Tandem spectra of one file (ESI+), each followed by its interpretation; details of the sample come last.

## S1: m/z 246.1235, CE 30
56.0496 | 13 (C3H6N+)
83.0605 | 54 (C4H7N2+)
85.0285 | 8
85.0762 | 2 (C4H9N2+)
94.0652 | 4 (C6H8N+)
104.0495 | 44 (C7H6N+)
145.0762 | 2 (C9H9N2+)
159.0916 | 9 (C10H11N2+)
173.0710 | 2 (C10H9N2O+)
187.0866 | 6 (C11H11N2O+ (*c1c(C)n(C)n(-c2ccccc2)c1=O))
204.1131 | 45 (C11H14N3O+)
213.0897 | 3
226.8496 | 5
228.1130 | 95 (C13H14N3O+)
246.1234 | 100 (C13H16N3O2+ precursor)
Call: [M+H]+ of 4-Acetamidoantipyrine (C13H15N3O2); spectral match. CC(=O)Nc1c(C)n(C)n(-c2ccccc2)c1=O. Class: Organoheterocyclic compounds > Azoles.

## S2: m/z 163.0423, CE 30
61.0107 | 2
69.0335 | 100 (C4H5O+)
81.0336 | 5 (C5H5O+)
87.0264 | 7 (C4H7S+)
99.0441 | 3
115.0212 | 2
117.0368 | 4 (C5H9OS+)
117.0698 | 7
133.0318 | 15 (C5H9O2S+)
145.0318 | 3
145.0647 | 6
163.0424 | 53 (C6H11O3S+ precursor)
Call: Tentative composition C6H11O3S+.

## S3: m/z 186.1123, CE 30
82.0652 | 7 (C5H8N+)
128.0706 | 100 (C6H10NO2+)
140.1070 | 22 (C8H14NO+)
186.1123 | 43 (C9H16NO3+ precursor)
Call: Ion C9H16NO3+, likely [M+H]+ of C9H15NO3; structure open. Likely class: Carboxylic acids and derivatives.

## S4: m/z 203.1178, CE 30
58.0652 | 3
70.0652 | 2
85.0285 | 11
86.0965 | 12
142.0862 | 12
143.0896 | 35
147.0441 | 2
159.0678 | 4
160.0757 | 20 (C10H10NO+)
171.0678 | 3
174.0913 | 100 (C11H12NO+)
184.0757 | 3
185.0709 | 2
186.0913 | 58 (C12H12NO+)
203.1187 | 34 (C12H15N2O+ precursor)
Call: Ion C12H15N2O+, likely [M+H]+ of C12H14N2O; structure open.
Candidates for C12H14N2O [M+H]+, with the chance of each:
  Tetrahydroharmol, CC1NCCc2c1[nH]c1cc(O)ccc21, p=0.35
  1-methyl-2,3,4,9-tetrahydro-1H-pyrido[3,4-b]indol-6-ol, CC1NCCc2c1[nH]c1ccc(O)cc21, p=0.09
  1,2,3,4,5,6-hexahydroazepino[4,5-b]indol-8-ol, Oc1ccc2c3c([nH]c2c1)CCNCC3, p=0.08
  1-methyl-2,3,4,9-tetrahydro-1H-pyrido[3,4-b]indol-5-ol, CC1NCCc2c1[nH]c1cccc(O)c21, p=0.05
  something else, p=0.43

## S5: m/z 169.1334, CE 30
72.0444 | 5 (C3H6NO+)
84.0808 | 2
100.0756 | 100 (C5H10NO+)
169.1334 | 33 (C9H17N2O+ precursor)
Call: Ion formula C9H17N2O+; adduct and structure open.

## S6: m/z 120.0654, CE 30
58.0652 | 33 (C3H8N+)
74.0601 | 1 (C3H8NO+)
84.0808 | 3
102.0550 | 4 (C4H8NO2+)
102.0914 | 7
103.0628 | 9
120.0655 | 100 (C4H10NO3+ precursor)
Call: Ion C4H10NO3+, likely [M+H]+ of C4H9NO3; structure open.
Candidates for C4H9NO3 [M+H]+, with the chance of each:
  2-hydroxy-N,N-dimethyl-2-oxoethanamine oxide, C[N+](C)([O-])CC(=O)O (in silico), p=0.11
  something else, p=0.89

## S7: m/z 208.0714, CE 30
69.0336 | 3
94.0401 | 4
96.0445 | 11 (C5H6NO+)
97.0285 | 7 (C5H5O2+)
112.0506 | 9 (C4H6N3O+)
119.0604 | 12 (C7H7N2+)
120.0444 | 14 (C7H6NO+)
122.0237 | 3
144.0656 | 2
147.0553 | 53 (C8H7N2O+)
162.0662 | 5 (C8H8N3O+)
190.0611 | 100 (C9H8N3O2+)
208.0716 | 47 (C9H10N3O3+ precursor)
Call: Ion C9H10N3O3+, likely [M+H]+ of C9H9N3O3; structure open.

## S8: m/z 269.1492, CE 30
72.0444 | 4 (C3H6NO+)
81.0336 | 16 (C5H5O+)
84.0808 | 3
100.0757 | 100 (C5H10NO+)
136.0618 | 5
137.0651 | 5
169.1335 | 37 (C9H17N2O+)
187.0945 | 2
226.8493 | 3
226.8532 | 6
252.1228 | 3
269.1493 | 59 (C13H21N2O4+ precursor)
Call: Ion formula C13H21N2O4+; adduct and structure open.
Candidates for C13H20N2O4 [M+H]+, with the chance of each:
  CC(=O)NCCCNCC(O)c1ccc(O)c(O)c1, p=0.16
  something else, p=0.84

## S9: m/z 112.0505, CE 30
69.0448 | 2 (C3H5N2+)
70.0652 | 1
94.0400 | 1 (C4H4N3+)
95.0240 | 4 (C4H3N2O+)
95.0366 | 3
95.0603 | 1
112.0505 | 100 (C4H6N3O+ precursor)
Call: Ion formula C4H6N3O+; adduct and structure open. Likely class: Diazines. Possibly formed in the source.

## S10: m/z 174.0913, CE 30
70.0653 | 1 (C4H8N+)
82.0652 | 2 (C5H8N+)
85.0285 | 1
87.0442 | 1
88.0395 | 1
88.0758 | 1
114.0553 | 1
128.0708 | 1
128.1070 | 1
129.0700 | 1
131.0730 | 1
133.0522 | 1
146.0600 | 3 (C9H8NO+)
146.0965 | 2 (C10H12N+)
156.1018 | 2
157.0652 | 1
159.0680 | 22 (C10H9NO+•)
174.0915 | 100 (C11H12NO+ precursor)
Call: Ion formula C11H12NO+; adduct and structure open. Possibly formed in the source.

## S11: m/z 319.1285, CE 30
85.0284 | 3
160.0756 | 4 (C10H10NO+)
160.1331 | 26
186.0784 | 2
187.0865 | 2
226.8435 | 5
226.8474 | 7
226.8530 | 8
228.0652 | 2
229.0970 | 18 (C13H13N2O2+)
253.0969 | 8 (C15H13N2O2+)
257.0919 | 19 (C14H13N2O3+)
271.1074 | 2
283.1078 | 3
290.1023 | 2
301.1183 | 89 (C16H17N2O4+)
319.1289 | 100 (C16H19N2O5+ precursor)
Call: Ion C16H19N2O5+, likely [M+H]+ of C16H18N2O5; structure open.

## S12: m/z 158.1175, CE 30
43.0178 | 3 (C2H3O+)
60.0445 | 4 (C2H6NO+)
70.0288 | 6 (C3H4NO+)
70.0653 | 2 (C4H8N+)
74.0238 | 2
86.0966 | 3 (C5H12N+)
88.0394 | 35 (C3H6NO2+)
98.0238 | 1
98.0965 | 51 (C6H12N+)
99.0078 | 4
102.0913 | 2
112.0758 | 1
112.1121 | 2
116.0342 | 2
130.0499 | 6
158.1176 | 100 (C8H16NO2+ precursor)
Call: Ion C8H16NO2+, likely [M+H]+ of C8H15NO2; structure open.

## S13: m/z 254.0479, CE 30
83.0605 | 13
84.0809 | 11
86.0965 | 3
130.0862 | 4
159.0679 | 11 (C10H9NO+•)
166.1338 | 2
167.1180 | 3
174.0913 | 100 (C11H12NO+)
212.1393 | 5
226.8517 | 6
254.0480 | 36 (C11H12NO4S+ precursor)
Call: Tentative composition C11H12NO4S+.

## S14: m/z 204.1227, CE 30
60.0808 | 11 (C3H10N+)
85.0285 | 100 (C4H5O2+)
100.0757 | 10 (C5H10NO+)
101.0790 | 11
144.1019 | 4
145.0495 | 11 (C6H9O4+)
175.0947 | 4
186.0913 | 9
187.0948 | 2
204.1228 | 80 (C9H18NO4+ precursor)
Call: Ion formula C9H18NO4+; adduct and structure open. Likely class: Carboxylic acids and derivatives.

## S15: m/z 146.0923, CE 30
43.0178 | 2 (C2H3O+)
44.0494 | 2 (C2H6N+)
58.0652 | 1
60.0557 | 6
60.0808 | 2 (C3H10N+)
69.0335 | 1
82.0652 | 4
83.0604 | 1
84.0808 | 5
86.0601 | 21 (C4H8NO+)
87.0441 | 29 (C4H7O2+)
90.0550 | 2 (C3H8NO2+)
100.0757 | 10
100.1121 | 4
104.0706 | 17 (C4H10NO2+)
111.0553 | 4 (C5H7N2O+)
128.0707 | 2
128.0818 | 6 (C5H10N3O+)
128.1070 | 1
129.0658 | 2 (C5H9N2O2+)
146.0923 | 100 (C5H12N3O2+ precursor)
Call: Ion C5H12N3O2+, likely [M+H]+ of C5H11N3O2; structure open. Likely class: Carboxylic acids and derivatives.
Candidates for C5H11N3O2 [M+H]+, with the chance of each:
  4-guanidinobutanoic acid, NC(N)=NCCCC(=O)O, p=0.30
  4-(hydrazinylmethylideneamino)butanoic acid, NN=CNCCCC(=O)O, p=0.18
  something else, p=0.52

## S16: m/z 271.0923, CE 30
57.0336 | 3 (C3H5O+)
84.0809 | 2
85.0285 | 3 (C4H5O2+)
115.0389 | 2 (C5H7O3+)
122.0236 | 5 (C6H4NO2+)
133.0495 | 5 (C5H9O4+)
139.0502 | 100 (C6H7N2O2+)
140.0342 | 28
226.8491 | 3
271.0925 | 23 (C11H15N2O6+ precursor)
Call: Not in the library, but it fragments like 5-Methyluridine (Cc1cn(C2OC(CO)C(O)C2O)c(=O)[nH]c1=O) offset by +12.0000 = +C. So [M+H]+ of C11H14N2O6. The link is tentative.

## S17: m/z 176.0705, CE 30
55.0543 | 2 (C4H7+)
57.0336 | 2 (C3H5O+)
60.0809 | 7
71.0492 | 7 (C4H7O+)
75.0441 | 1
98.0965 | 3
99.0441 | 9 (C5H7O2+)
101.0598 | 2
112.0214 | 1
112.1120 | 1
116.1070 | 5
117.0545 | 10
130.0651 | 3 (C9H8N+)
130.1226 | 9
133.0522 | 4 (C8H7NO+•)
140.1070 | 2
148.0393 | 7 (C8H6NO2+)
148.0757 | 4 (C9H10NO+)
158.0600 | 13 (C10H8NO+)
158.1176 | 1
161.0471 | 6 (C9H7NO2+•)
176.0706 | 100 (C10H10NO2+ precursor)
Call: Ion C10H10NO2+, likely [M+H]+ of C10H9NO2; structure open.
Candidates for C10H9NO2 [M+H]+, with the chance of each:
  7-hydroxy-4-methyl-1H-quinolin-2-one, Cc1cc(=O)[nH]c2cc(O)ccc12, p=0.05
  3-methyl-1,6-dihydroquinoline-2,5-dione, Cc1cc2c([nH]c1=O)C=CCC2=O, p=0.05
  7-ethyl-1H-indole-2,3-dione, CCc1cccc2c1NC(=O)C2=O, p=0.04
  something else, p=0.86

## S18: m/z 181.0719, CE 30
61.0107 | 4
61.0285 | 6 (C2H5O2+)
65.0056 | 7
69.0335 | 95 (C4H5O+)
71.0492 | 5 (C4H7O+)
75.0264 | 7
81.0336 | 6 (C5H5O+)
87.0264 | 8
97.0286 | 3
99.0441 | 8 (C5H7O2+)
103.0212 | 4
115.0212 | 6
115.0390 | 2
117.0369 | 3
124.0505 | 15 (C5H6N3O+)
133.0318 | 20
135.0552 | 3
138.0661 | 8 (C6H8N3O+)
142.0611 | 6 (C5H8N3O2+)
145.0317 | 4
163.0423 | 39
181.0719 | 100 (C7H9N4O2+ precursor)
Call: Ion C7H9N4O2+, likely [M+H]+ of C7H8N4O2; structure open.
Candidates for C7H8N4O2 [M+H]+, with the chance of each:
  Theophylline, Cn1c(=O)c2[nH]cnc2n(C)c1=O, p=0.11
  1-methyl-8-methylidene-7,9-dihydro-3H-purine-2,6-dione, C=C1Nc2[nH]c(=O)n(C)c(=O)c2N1, p=0.07
  1,9-dimethyl-3H-purine-2,6-dione, Cn1c(=O)[nH]c2c(ncn2C)c1=O, p=0.05
  Paraxanthine, Cn1c(O)nc2ncn(C)c2c1=O, p=0.04
  something else, p=0.73

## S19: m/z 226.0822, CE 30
60.0809 | 3
81.0336 | 6 (C5H5O+)
94.0651 | 3
112.0505 | 100 (C4H6N3O+)
147.0553 | 4
166.1225 | 4
167.0600 | 2
190.0611 | 11 (C9H8N3O2+)
208.0715 | 6 (C9H10N3O3+)
226.0824 | 14 (C9H12N3O4+ precursor)
Call: Ion formula C9H12N3O4+; adduct and structure open.

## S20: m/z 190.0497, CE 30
92.0495 | 3
94.0400 | 4
95.0240 | 4
96.0444 | 16
112.0505 | 4
119.0603 | 15
120.0443 | 16 (C7H6NO+)
122.0236 | 3
147.0553 | 39
162.0549 | 100 (C9H8NO2+)
190.0499 | 94 (C10H8NO3+ precursor)
Call: Ion C10H8NO3+, likely [M+H]+ of C10H7NO3; structure open.
Candidates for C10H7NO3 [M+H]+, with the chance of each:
  Kynurenic acid, O=C(O)c1cc(=O)c2ccccc2[nH]1, p=0.19
  8-hydroxy-2-quinolinecarboxylic acid, O=C(O)c1ccc2cccc(O)c2n1, p=0.04
  something else, p=0.77

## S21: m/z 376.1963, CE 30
60.0809 | 5 (C3H10N+)
81.0699 | 5 (C6H9+)
85.0285 | 11 (C4H5O2+)
91.0542 | 5 (C7H7+)
101.0596 | 3 (C5H9O2+)
109.0647 | 7 (C7H9O+)
111.0440 | 7 (C6H7O2+)
119.0491 | 4 (C8H7O+)
137.0596 | 18 (C8H9O2+)
144.1018 | 3 (C7H14NO2+)
151.0752 | 4 (C9H11O2+)
155.0702 | 8 (C8H11O3+)
179.0702 | 3 (C10H11O3+)
197.0807 | 5 (C10H13O4+)
226.8458 | 3
226.8490 | 4
226.8532 | 3
226.8566 | 3
239.0912 | 13
263.0912 | 2 (C14H15O5+)
281.1019 | 6 (C14H17O6+)
376.1965 | 100 (C17H30NO8+ precursor)
Call: Ion formula C17H30NO8+; adduct and structure open.

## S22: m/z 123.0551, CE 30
80.0495 | 1
81.0448 | 37 (C4H5N2+)
81.0699 | 1
95.0604 | 19 (C5H7N2+)
99.0553 | 1
123.0553 | 100 (C6H7N2O+ precursor)
Call: Ion formula C6H7N2O+; adduct and structure open. Likely class: Azoles.

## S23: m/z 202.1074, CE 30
58.0652 | 17 (C3H8N+)
70.0652 | 4 (C4H8N+)
71.0492 | 1
71.0604 | 2
71.0685 | 1
83.0730 | 10
84.0445 | 1
84.0809 | 2
96.0809 | 1
98.0964 | 2 (C6H12N+)
100.0758 | 1
101.0791 | 1
106.0651 | 1
113.0597 | 1
124.0756 | 3 (C7H10NO+)
130.0499 | 1
138.0914 | 1
142.0862 | 41 (C7H12NO2+)
156.1384 | 2
184.1332 | 2
185.0791 | 2
202.1073 | 100 (C9H16NO4+ precursor)
Call: Ion formula C9H16NO4+; adduct and structure open.

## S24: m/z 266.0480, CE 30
159.0804 | 4 (C11H11O+)
171.0679 | 10 (C11H9NO+•)
184.0756 | 8 (C12H10NO+)
186.0913 | 100 (C12H12NO+)
226.8445 | 2
266.0481 | 50 (C12H12NO4S+ precursor)
Call: Tentative composition C12H12NO4S+.

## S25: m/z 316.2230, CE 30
72.0444 | 2
72.0809 | 2
84.0444 | 2
84.0809 | 5 (C5H10N+)
85.0284 | 2
88.0757 | 2
100.0757 | 63 (C5H10NO+)
102.0550 | 5 (C4H8NO2+)
106.0499 | 2
106.0862 | 2
114.0662 | 4 (C4H8N3O+)
144.1020 | 9 (C7H14NO2+)
153.0290 | 1
171.1493 | 5 (C9H19N2O+)
179.0336 | 1
200.1282 | 9 (C10H18NO3+)
203.1178 | 2
226.8490 | 9
260.1968 | 2
299.1961 | 2
316.2231 | 100 (C15H30N3O4+ precursor)
Call: Ion C15H30N3O4+, likely [M+H]+ of C15H29N3O4; structure open.
